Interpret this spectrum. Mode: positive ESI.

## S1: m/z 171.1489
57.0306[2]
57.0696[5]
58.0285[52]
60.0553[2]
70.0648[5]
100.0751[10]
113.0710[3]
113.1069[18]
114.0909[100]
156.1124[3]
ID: Likely formula C9H18N2O ([M+H]+, ion C9H19N2O+). Estimated probability 0.74. Observed at 7.2 min. CE 35.
Annotated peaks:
57.0696 = C4H9+
58.0285 = C2H4NO+
70.0648 = C4H8N+
100.0751 = C5H10NO+ (loss of C4H9N)
113.1069 = C6H13N2+ (loss of C3H6O)
114.0909 = C6H12NO+ (loss of C3H7N)

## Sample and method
Sample origin: Homo sapiens
Instrument: Obitrap ID-X Tribrid
Sample metadata: clinical group: deceased body donor; method: HILIC, positive ESI, metabolomics; decomposition stage: Skeletonised; time: 790 days post-mortem; material: tibial bone
Project: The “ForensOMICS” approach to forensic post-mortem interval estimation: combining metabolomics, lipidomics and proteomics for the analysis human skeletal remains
